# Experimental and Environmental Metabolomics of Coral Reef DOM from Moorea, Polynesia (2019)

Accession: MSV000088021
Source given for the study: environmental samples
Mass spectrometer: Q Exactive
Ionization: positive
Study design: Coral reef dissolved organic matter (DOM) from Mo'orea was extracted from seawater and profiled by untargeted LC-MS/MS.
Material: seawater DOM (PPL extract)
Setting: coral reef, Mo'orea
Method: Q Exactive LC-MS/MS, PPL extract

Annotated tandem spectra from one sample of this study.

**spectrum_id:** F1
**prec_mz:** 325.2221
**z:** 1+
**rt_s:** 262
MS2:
133.0860 [1000] "C6H13O3+"
115.0754 [771] "C6H11O2+"
75.0444 [765] "C3H7O2+"
99.0805 [531] "C6H11O+"
173.1174 [401] "C9H17O3+"
113.0598 [382] "C6H9O2+"
191.1278 [367] "C9H19O4+"
97.0649 [354] "C6H9O+"
89.0597 [262] "C4H9O2+"
325.2213 [246] "C15H33O7+ (precursor)"
END
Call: Likely formula C15H32O7 ([M+H]+, ion C15H33O7+). Estimated probability 0.95.

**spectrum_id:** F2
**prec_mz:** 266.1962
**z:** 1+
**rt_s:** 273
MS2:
115.0754 [1000] "C6H11O2+"
97.0648 [219] "C6H9O+"
231.1592 [111] "C12H23O4+"
75.0443 [88] "C3H7O2+"
117.0910 [83] "C6H13O2+"
173.1173 [49] "C9H17O3+"
133.0860 [42] "C6H13O3+"
END
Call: Likely formula C12H24O5 ([M+NH4]+, ion C12H28NO5+). Estimated probability 0.99.

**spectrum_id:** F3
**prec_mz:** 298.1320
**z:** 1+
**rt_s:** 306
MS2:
99.0441 [1000] "C5H7O2+"
143.0162 [504] "C6H7O2S+"
175.0424 [139]
115.0213 [128] "C5H7OS+"
249.0793 [70] "C10H17O5S+"
281.1047 [63] "C11H21O6S+"
219.0688 [62] "C9H15O4S+"
263.1278 [54]
281.1386 [54]
END
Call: Level 4: C11H24NO6S+.

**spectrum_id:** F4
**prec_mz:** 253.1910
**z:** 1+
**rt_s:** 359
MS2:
236.1646 [1000] "C14H22NO2+"
96.0808 [424] "C6H10N+"
123.0804 [409] "C8H11O+"
253.1913 [336] "C14H25N2O2+ (precursor)"
95.0855 [157] "C7H11+"
114.0914 [157] "C6H12NO+"
125.0961 [109] "C8H13O+"
107.0855 [72] "C8H11+"
109.0649 [70] "C7H9O+"
235.1331 [65]
END
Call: Ion formula C14H25N2O2+; adduct and structure open. Estimated probability 0.97.

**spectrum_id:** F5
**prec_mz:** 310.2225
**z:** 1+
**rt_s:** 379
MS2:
101.0597 [1000] "C5H9O2+"
134.1175 [230]
177.1273 [105] "C12H17O+"
END
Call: Ion formula probably C14H32NO6+. Estimated probability 0.87.

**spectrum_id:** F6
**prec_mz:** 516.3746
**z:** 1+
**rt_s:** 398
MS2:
133.0860 [1000] "C6H13O3+"
115.0755 [688] "C6H11O2+"
173.1173 [642] "C9H17O3+"
75.0443 [512] "C3H7O2+"
191.1279 [496] "C9H19O4+"
117.0911 [333] "C6H13O2+"
113.0597 [320] "C6H9O2+"
99.0804 [256] "C6H11O+"
97.0648 [254] "C6H9O+"
458.0798 [245]
END
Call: Likely formula C24H50O10 ([M+NH4]+, ion C24H54NO10+). Estimated probability 0.94.

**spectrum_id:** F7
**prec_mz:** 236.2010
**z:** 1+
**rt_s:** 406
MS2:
191.1431 [1000] "C13H19O+"
236.2014 [262] "C15H26NO+ (precursor)"
END
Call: Ion formula C15H26NO+; adduct and structure open. Estimated probability 1.00.

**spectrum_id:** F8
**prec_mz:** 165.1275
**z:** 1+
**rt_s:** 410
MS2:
95.0492 [1000] "C6H7O+"
165.1274 [836] "C11H17O+ (precursor)"
109.0649 [549] "C7H9O+"
147.1169 [213] "C11H15+"
107.0856 [203] "C8H11+"
105.0700 [107] "C8H9+"
119.0856 [97] "C9H11+"
81.0701 [77] "C6H9+"
121.1012 [70] "C9H13+"
123.0805 [65] "C8H11O+"
END
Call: Level 3: related to the [M+H]+ ion of Cashmeran, CC1C(C)(C)C2=C(C(=O)CCC2)C1(C)C, with -C3H6 (-42.0470 Da). 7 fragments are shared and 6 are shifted. That gives C11H16O ([M+H]+). The scaffold is a hypothesis.

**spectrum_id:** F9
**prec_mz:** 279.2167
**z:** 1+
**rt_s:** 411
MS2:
99.0441 [1000] "C5H7O2+"
89.0598 [686] "C4H9O2+"
111.1169 [656] "C8H15+"
119.0856 [645] "C9H11+"
109.0649 [579] "C7H9O+"
133.0860 [551] "C6H13O3+"
93.0699 [523] "C7H9+"
133.1013 [479] "C10H13+"
145.1013 [465] "C11H13+"
151.0967 [434] "C6H15O4+"
END
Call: Likely formula C14H30O5 ([M+H]+, ion C14H31O5+). Likely class: Organooxygen compounds. Estimated probability 0.97.

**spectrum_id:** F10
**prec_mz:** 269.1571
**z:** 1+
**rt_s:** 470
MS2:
269.1559 [1000] "C15H25O2S+ (precursor)"
147.1169 [767] "C11H15+"
107.0855 [653] "C8H11+"
201.1638 [646] "C15H21+"
133.1012 [552] "C10H13+"
159.1169 [521] "C12H15+"
173.1325 [501] "C13H17+"
135.0805 [427] "C9H11O+"
233.1539 [394] "C15H21O2+"
145.1012 [351] "C11H13+"
END
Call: Ion formula C15H25O2S+; adduct and structure open. Estimated probability 0.91.

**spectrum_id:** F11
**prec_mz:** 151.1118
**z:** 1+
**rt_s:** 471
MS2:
151.1117 [1000] "C10H15O+ (precursor)"
133.1011 [320] "C10H13+"
136.0882 [236] "C9H12O+•"
123.1167 [79] "C9H15+"
105.0698 [59] "C8H9+"
109.1011 [56] "C8H13+"
81.0700 [54] "C6H9+"
107.0854 [28] "C8H11+"
121.0647 [19] "C8H9O+"
93.0698 [19] "C7H9+"
END
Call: Ion formula C10H15O+; adduct and structure open. Estimated probability 1.00.

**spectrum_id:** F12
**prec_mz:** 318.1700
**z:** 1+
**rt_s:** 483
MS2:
163.0754 [1000] "C10H11O2+"
105.0335 [638] "C7H5O+"
237.1485 [119] "C14H21O3+"
91.0542 [77] "C7H7+"
318.1725 [53] "C18H24NO4+ (precursor)"
226.2167 [51]
237.1850 [51]
139.0754 [42] "C8H11O2+"
END
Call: Ion formula C18H24NO4+; adduct and structure open. Estimated probability 0.99.

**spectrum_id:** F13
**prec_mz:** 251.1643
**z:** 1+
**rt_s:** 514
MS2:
233.1538 [1000] "C15H21O2+"
251.1653 [980] "C15H23O3+ (precursor)"
191.1429 [687] "C13H19O+"
173.1326 [565] "C13H17+"
137.0961 [533] "C9H13O+"
123.0804 [499] "C8H11O+"
145.1012 [426] "C11H13+"
133.1012 [403] "C10H13+"
99.0440 [396]
107.0855 [391] "C8H11+"
END
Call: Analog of Damsin (C=C1C(=O)OC2C1CCC(C)C1CCC(=O)C12C); mass difference +2.0157, +H2. (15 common, 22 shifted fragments) Formula C15H22O3, [M+H]+. Likely change: two more hydrogens (a reduced form). The scaffold is a hypothesis.

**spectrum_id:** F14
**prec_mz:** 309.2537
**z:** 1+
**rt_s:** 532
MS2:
292.2272 [1000] "C18H30NO2+"
309.2541 [396] "C18H33N2O2+ (precursor)"
179.1431 [284] "C12H19O+"
114.0914 [157] "C6H12NO+"
196.1697 [138] "C12H22NO+"
95.0856 [134] "C7H11+"
126.0914 [134] "C7H12NO+"
98.0965 [86] "C6H12N+"
264.2324 [79] "C17H30NO+"
81.0701 [62] "C6H9+"
END
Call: Ion formula C18H33N2O2+; adduct and structure open. Estimated probability 0.98.

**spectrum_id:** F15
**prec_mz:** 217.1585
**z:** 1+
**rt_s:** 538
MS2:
217.1599 [1000] "C15H21O+ (precursor)"
159.1169 [442] "C12H15+"
199.1117 [431]
157.1013 [390] "C12H13+"
199.1482 [263] "C15H19+"
175.1118 [212] "C12H15O+"
77.0058 [161]
173.1325 [138] "C13H17+"
171.1167 [135] "C13H15+"
143.0856 [133] "C11H11+"
END
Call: Ion formula C15H21O+; adduct and structure open. Estimated probability 0.97.

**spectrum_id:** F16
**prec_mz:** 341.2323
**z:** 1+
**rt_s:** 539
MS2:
139.1117 [1000] "C9H15O+"
155.1066 [832] "C9H15O2+"
97.0648 [255] "C6H9O+"
83.0493 [238] "C5H7O+"
137.0961 [138] "C9H13O+"
95.0855 [132] "C7H11+"
99.0440 [98] "C5H7O2+"
109.0648 [92] "C7H9O+"
127.0753 [73] "C7H11O2+"
109.1012 [72] "C8H13+"
END
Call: Ion formula C19H33O5+; adduct and structure open. Estimated probability 0.91.

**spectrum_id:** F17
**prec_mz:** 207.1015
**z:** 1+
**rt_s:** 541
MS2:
175.0753 [1000] "C11H11O2+"
117.0698 [547] "C9H9+"
119.0855 [279] "C9H11+"
207.1015 [251] "C12H15O3+ (precursor)"
149.0961 [128]
115.0542 [107] "C9H7+"
147.0804 [71] "C10H11O+"
END
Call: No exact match. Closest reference: Sinapyl alcohol, COc1cc(C=CCO)cc(OC)c1O ([M+H-H2O]+ 193.0859), shifted by +14.0157 (+CH2). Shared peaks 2, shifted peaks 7. Ion formula C12H15O3+. The link is tentative.

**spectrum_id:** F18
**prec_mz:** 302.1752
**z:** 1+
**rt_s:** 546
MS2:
114.0914 [1000] "C6H12NO+"
129.0699 [900] "C10H9+"
102.0550 [430] "C4H8NO2+"
121.0648 [415] "C8H9O+"
96.0808 [305] "C6H10N+"
228.1384 [295] "C15H18NO+"
175.0754 [245] "C11H11O2+"
189.0910 [238] "C12H13O2+"
140.1070 [197] "C8H14NO+"
127.0754 [98] "C7H11O2+"
END
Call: Likely formula C18H23NO3 ([M+H]+, ion C18H24NO3+). Estimated probability 0.89.

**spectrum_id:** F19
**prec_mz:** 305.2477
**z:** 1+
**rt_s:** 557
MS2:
81.0701 [1000] "C6H9+"
137.1325 [493] "C10H17+"
95.0855 [359] "C7H11+"
107.0855 [123] "C8H11+"
109.1012 [116] "C8H13+"
169.1223 [107] "C10H17O2+"
305.2476 [73] "C20H33O2+ (precursor)"
79.0544 [45] "C6H7+"
151.1119 [43] "C10H15O+"
END
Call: Likely formula C20H32O2 ([M+H]+, ion C20H33O2+). Likely class: Prenol lipids. Estimated probability 0.84.
Possible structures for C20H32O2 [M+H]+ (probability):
- C=CCC12CCCC1(OC1CC3CCC1(C)C3(C)C)OCC2: 0.08
- CC1=CCC(CCOC(=O)CC2CC=C(C)C2(C)C)C1(C)C: 0.04
- CC(C)=CC1C(C(=O)OC2CC3CCC2(C)C3(C)C)C1(C)C: 0.04
- CC1(C)C2CCC(C2)C1C(=O)OC1CC2CCC1(C)C2(C)C: 0.03
- other: 0.81

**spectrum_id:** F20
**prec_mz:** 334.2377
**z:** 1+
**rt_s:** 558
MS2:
208.1332 [1000] "C12H18NO2+"
114.0914 [571] "C6H12NO+"
334.2368 [434] "C20H32NO3+ (precursor)"
221.1537 [170] "C14H21O2+"
203.1434 [158] "C14H19O+"
185.1324 [135] "C14H17+"
95.0492 [120] "C6H7O+"
95.0855 [106] "C7H11+"
190.1226 [101] "C12H16NO+"
96.0808 [80] "C6H10N+"
END
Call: Ion formula C20H32NO3+; adduct and structure open. Estimated probability 1.00.
